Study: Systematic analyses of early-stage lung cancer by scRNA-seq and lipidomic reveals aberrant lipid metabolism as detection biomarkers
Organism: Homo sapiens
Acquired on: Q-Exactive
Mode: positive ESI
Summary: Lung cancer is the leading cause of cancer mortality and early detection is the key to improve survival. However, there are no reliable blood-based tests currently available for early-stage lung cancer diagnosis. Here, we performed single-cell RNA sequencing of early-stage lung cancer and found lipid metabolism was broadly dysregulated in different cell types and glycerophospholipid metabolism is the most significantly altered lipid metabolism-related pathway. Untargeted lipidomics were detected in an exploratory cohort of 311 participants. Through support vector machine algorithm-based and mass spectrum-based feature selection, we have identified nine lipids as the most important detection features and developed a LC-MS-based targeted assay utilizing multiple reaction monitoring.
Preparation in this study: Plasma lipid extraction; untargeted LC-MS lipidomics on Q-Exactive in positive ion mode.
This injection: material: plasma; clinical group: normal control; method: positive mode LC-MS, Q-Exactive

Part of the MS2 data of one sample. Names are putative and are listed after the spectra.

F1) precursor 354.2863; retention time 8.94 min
55.055; 10
57.071; 19
59.050; 233 C3H7O+
83.086; 11
87.045; 105 C4H7O2+
89.060; 29
101.097; 31
103.076; 999 C5H11O2+
104.079; 42
107.071; 13
119.071; 34
163.133; 30
175.133; 62 C9H19O3+
354.285; 18 precursor
F2) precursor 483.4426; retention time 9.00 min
57.071; 999 C4H9+
59.061; 498
67.070; 70
71.086; 927 C5H11+
73.029; 68 C3H5O2+
85.102; 602 C6H13+
89.060; 115
91.933; 373
99.118; 93 C7H15+
101.060; 630 C5H9O2+
111.044; 506 C6H7O2+
129.055; 558 C6H9O3+
147.066; 415 C6H11O4+
236.808; 74
297.243; 368 C18H33O3+
308.936; 75
F3) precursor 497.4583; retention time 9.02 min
55.055; 52 C4H7+
57.071; 999 C4H9+
58.074; 38
59.050; 41 C3H7O+
59.061; 119
71.086; 968 C5H11+
72.090; 35
73.029; 42 C3H5O2+
80.948; 28
83.050; 160 C5H7O+
85.102; 831 C6H13+
86.097; 34
87.045; 43 C4H7O2+
89.061; 50
91.930; 52
99.117; 121 C7H15+
101.060; 505 C5H9O2+
104.108; 46
111.045; 456 C6H7O2+
113.133; 44 C8H17+
129.055; 553 C6H9O3+
133.086; 32
147.066; 347 C6H11O4+
184.074; 134
297.244; 198 C18H33O3+
311.259; 164 C19H35O3+
441.916; 28
493.723; 35
F4) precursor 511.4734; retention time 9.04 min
55.055; 35
57.071; 778 C4H9+
59.061; 106
69.071; 22
70.950; 21
71.086; 999 C5H11+
83.050; 50 C5H7O+
83.086; 39
85.102; 607 C6H13+
88.113; 39
89.060; 56
91.933; 76
96.901; 22
99.118; 84 C7H15+
101.060; 337 C5H9O2+
111.045; 308 C6H7O2+
113.133; 59 C8H17+
129.055; 404 C6H9O3+
147.066; 297 C6H11O4+
253.200; 28
311.261; 206 C19H35O3+
329.269; 35
469.330; 481
470.334; 511
471.336; 47
F5) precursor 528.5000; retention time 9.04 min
57.071; 461 C4H9+
59.061; 161
69.071; 37 C5H9+
70.066; 67
71.086; 572 C5H11+
83.050; 43 C5H7O+
85.102; 396 C6H13+
88.113; 106
91.933; 114
99.117; 36 C7H15+
101.060; 204 C5H9O2+
102.128; 37
111.045; 227 C6H7O2+
113.133; 30 C8H17+
129.055; 318 C6H9O3+
132.102; 34
146.118; 34
147.065; 192 C6H11O4+
255.232; 679 C16H31O2+
256.237; 71
300.291; 463 C18H38NO2+
301.294; 83
311.259; 250
329.269; 105 C19H37O4+
469.331; 37
511.474; 129 C32H63O4+ (loss of NH3)
512.477; 37
528.500; 999 precursor

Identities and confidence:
F1 (354.2863): Ion C17H40NO6+, likely [M+NH4]+ of C17H36O6; structure open. Likely class: Organooxygen compounds.
Ranked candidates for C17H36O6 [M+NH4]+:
  CCCCOCCOCCOCOCCOCCOCCCC (0.42)
  something else (0.58)
F2 (483.4426): Ion C30H59O4+, likely [M+H]+ of C30H58O4; structure open.
Ranked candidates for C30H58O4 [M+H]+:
  bis(10-methylundecyl) hexanedioate, CC(C)CCCCCCCCCOC(=O)CCCCC(=O)OCCCCCCCCCC(C)C (0.24)
  didodecyl hexanedioate, CCCCCCCCCCCCOC(=O)CCCCC(=O)OCCCCCCCCCCCC (0.09)
  bis(2-ethyldecyl) hexanedioate, CCCCCCCCC(CC)COC(=O)CCCCC(=O)OCC(CC)CCCCCCCC (0.05)
  bis(2-butyloctyl) hexanedioate, CCCCCCC(CCCC)COC(=O)CCCCC(=O)OCC(CCCC)CCCCCC (0.04)
  something else (0.58)
F3 (497.4583): Composition C31H61O4+; not identified further.
F4 (511.4734): Composition C32H63O4+; not identified further.
F5 (528.5000): Composition C32H66NO4+; not identified further. Likely class: Fatty Acyls.
